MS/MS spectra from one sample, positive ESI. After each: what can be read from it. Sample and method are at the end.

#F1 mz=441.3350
'233.1530': 6782 "C15H21O2+"
'203.1791': 4368 "C15H23+"
'201.1633': 5747 "C15H21+"
'189.1633': 3503 "C14H21+"
'187.1477': 6904 "C14H19+"
'177.1634': 10000 "C13H21+"
'175.1477': 5010 "C13H19+"
'161.1321': 3542 "C12H17+"
'121.1009': 4475 "C9H13+"
'95.0853': 5830 "C7H11+"
Result: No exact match. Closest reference: Betulonic acid, C=C(C)C1CCC2(C(=O)O)CCC3(C)C(CCC4C5(C)CCC(=O)C(C)(C)C5CCC43C)C12 ([M+H]+ 455.3520), shifted by -14.0157 (-CH2). (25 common, 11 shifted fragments) Formula C29H44O3, [M+H]+. Likely change: one CH2 fewer (demethylated form or lower homolog). The scaffold is a hypothesis. tR 388 s.

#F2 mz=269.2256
'269.2266': 10000 "C20H29+ precursor"
'228.2293': 635
'227.1796': 814 "C17H23+"
'199.1480': 883 "C15H19+"
'185.1327': 1010 "C14H17+"
'171.1169': 1378 "C13H15+"
'157.1014': 1403 "C12H13+"
'113.0598': 539
'69.0707': 494 "C5H9+"
'65.9965': 453
Result: The ion is C20H29+. tR 469 s.

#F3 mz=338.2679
'338.2682': 10000 "C20H36NO3+ precursor"
'296.2582': 2590 "C18H34NO2+"
'123.1166': 1973 "C9H15+"
'109.1011': 2158 "C8H13+"
'100.1119': 1899 "C6H14N+"
'95.0855': 4021 "C7H11+"
'93.0696': 1005 "C7H9+"
'81.0698': 3665 "C6H9+"
'67.0544': 1885 "C5H7+"
'60.0447': 2690 "C2H6NO+"
Result: The ion is C20H36NO3+. tR 410 s.

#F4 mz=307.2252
'307.2257': 10000 "C19H31O3+ precursor"
'275.1998': 3003 "C18H27O2+"
'163.1112': 1010 "C11H15O+"
'151.1114': 2036 "C10H15O+"
'133.1013': 933 "C10H13+"
'119.0852': 845 "C9H11+"
'109.1010': 947 "C8H13+"
'95.0854': 2590 "C7H11+"
'81.0700': 2517 "C6H9+"
'67.0545': 2242 "C5H7+"
Result: Level 3: related to FA 18:3 methyl ester, with +O -H2 (+13.9793 Da). (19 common, 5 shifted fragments) So [M+H]+ of C19H30O3. The link is tentative. tR 412 s.

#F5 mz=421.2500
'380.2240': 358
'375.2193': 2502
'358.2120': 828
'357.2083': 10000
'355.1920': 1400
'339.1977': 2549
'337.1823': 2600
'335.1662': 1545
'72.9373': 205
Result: Unassigned. tR 532 s.

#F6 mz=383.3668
'383.3670': 10000 "C28H47+ precursor"
'175.1483': 2059 "C13H19+"
'161.1324': 4519 "C12H17+"
'149.1327': 2166 "C11H17+"
'147.1167': 8135 "C11H15+"
'135.1168': 3616 "C10H15+"
'109.1011': 3787 "C8H13+"
'95.0853': 3694 "C7H11+"
'83.0856': 2290 "C6H11+"
'81.0700': 2734 "C6H9+"
Result: The ion is C28H47+. Likely class: Steroids and steroid derivatives. tR 524 s.
Ranked candidates: 0.26 Campesterol, CC(C)C(C)CCC(C)C1CCC2C3CC=C4CC(O)CCC4(C)C3CCC12C as [M+H-H2O]+; 0.04 6alpha-hydroxycampestanol, CC(C)C(C)CCC(C)C1CCC2C3CC(O)C4CC(O)CCC4(C)C3CCC12C as [M+H-2H2O]+; 0.70 not listed

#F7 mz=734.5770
'725.6136': 777
'555.5163': 746
'554.5148': 10000 "C34H68NO4+"
'300.2891': 1388 "C18H38NO2+"
'282.2779': 9336 "C18H36NO+"
'265.2518': 2617 "C18H33O+"
'264.2683': 5674 "C18H34N+"
'252.2686': 1646 "C17H34N+"
'86.0600': 1292 "C4H8NO+"
'60.0448': 9648 "C2H6NO+"
Result: C40H80NO10+; most likely C40H79NO10 as [M+H]+. No structure assigned. tR 554 s.

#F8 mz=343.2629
'343.2633': 10000 "C23H35O2+ precursor"
'311.2367': 1616 "C22H31O+"
'269.2251': 1649 "C20H29+"
'161.1321': 1672 "C12H17+"
'135.1168': 1869 "C10H15+"
'133.1011': 2170 "C10H13+"
'131.0853': 1649 "C10H11+"
'121.1008': 2488 "C9H13+"
'93.0698': 1991 "C7H9+"
'81.0700': 1631 "C6H9+"
Result: The ion is C23H35O2+. tR 516 s.

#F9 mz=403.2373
'403.2366': 8867 "C26H31N2O2+ precursor"
'388.2140': 1702 "C25H28N2O2+•"
'373.1906': 4111 "C24H25N2O2+"
'347.1752': 1541 "C22H23N2O2+"
'228.1380': 10000 "C15H18NO+"
'213.1147': 3142 "C14H15NO+•"
'202.1220': 5112 "C13H16NO+"
'188.1069': 9189 "C12H14NO+"
'176.1073': 1010 "C11H14NO+"
'174.0922': 2440
Result: Ion formula probably C26H31N2O2+. tR 444 s.

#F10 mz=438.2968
'438.2974': 1293 "C21H45NO6P+ precursor"
'420.2860': 1569 "C21H43NO5P+"
'284.2939': 4121 "C18H38NO+"
'267.2874': 580
'266.2835': 10000 "C18H36N+"
'173.1323': 530
'107.0853': 621
'95.0853': 798 "C7H11+"
'84.0807': 1103 "C5H10N+"
'81.0699': 744 "C6H9+"
Result: [M+H]+ of C21H44NO6P. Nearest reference: LPE O-16:1; the fit is partial. Double-bond position and branching are not determined. (ether lysophosphatidylethanolamine). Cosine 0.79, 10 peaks. tR 385 s.

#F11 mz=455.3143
'455.3086': 4163
'409.3096': 2739 "C28H41O2+"
'187.1479': 2437 "C14H19+"
'185.1320': 2673 "C14H17+"
'159.1168': 2759 "C12H15+"
'149.0958': 10000 "C10H13O+"
'119.0855': 2418 "C9H11+"
'95.0850': 3396 "C7H11+"
'83.0492': 2546 "C5H7O+"
'55.0547': 2573 "C4H7+"
Result: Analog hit: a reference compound | CC1(C(=O)O)CCC2(C)CCC3(C)C(=C2C1)CC(=O)C1C2(C)CCC(=O)C(C)(C)C2CCC13C | [M+H]+ | delta -14.0157 | -CH2. (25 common, 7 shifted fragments) Likely C29H42O4, observed as [M+H]+. Treat the relationship as a lead only. tR 389 s.

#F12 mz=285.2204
'285.2198': 10000 "C20H29O+ precursor"
'267.2094': 1804 "C20H27+"
'227.1768': 1076
'173.1323': 1908 "C13H17+"
'149.1322': 1070 "C11H17+"
'147.1165': 1477 "C11H15+"
'139.1116': 2002 "C9H15O+"
'137.0953': 1412 "C9H13O+"
'133.1009': 5815 "C10H13+"
'95.0856': 1449 "C7H11+"
Result: The ion is C20H29O+. tR 437 s.

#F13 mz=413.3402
'413.3434': 6553 "C28H45O2+ precursor"
'271.2054': 10000 "C19H27O+"
'253.1957': 2729 "C19H25+"
'161.1325': 5576 "C12H17+"
'147.1165': 3499 "C11H15+"
'135.1168': 3191 "C10H15+"
'121.1013': 3203 "C9H13+"
'109.1008': 3567 "C8H13+"
'107.0855': 2161 "C8H11+"
'95.0854': 4507 "C7H11+"
Result: The ion is C28H45O2+. Likely class: Steroids and steroid derivatives. tR 420 s.

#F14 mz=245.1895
'245.1896': 10000 "C17H25O+ precursor"
'227.1791': 6094 "C17H23+"
'187.1482': 3374 "C14H19+"
'147.1165': 2396 "C11H15+"
'133.1010': 3933 "C10H13+"
'121.1009': 2600 "C9H13+"
'109.1010': 2761 "C8H13+"
'107.0855': 2939 "C8H11+"
'95.0854': 2717 "C7H11+"
'93.0697': 2527 "C7H9+"
Result: Level 3: related to the [M+H-H2O]+ ion of a known compound, CC(C=O)=CCCC(C)C1CCC(C)C12CC=C(C)C(O)C2, with -C3H6 (-42.0470 Da). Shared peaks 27, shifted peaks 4. That gives C17H25O+. Treat the relationship as a lead only. tR 425 s.

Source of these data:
Species: Mus musculus
Mass spectrometer: Q Exactive
Time: necropsy
Method: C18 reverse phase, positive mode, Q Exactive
Latitude and longitude as deposited: 42.06 N, 87.67 W
Sleep: sleep deprivation
Material: stool
Extract: methanol-water (1:1)
Strain: C57BL/6N
Treatment: BBS (control)
Data set: ONR Primary - Stool
Repository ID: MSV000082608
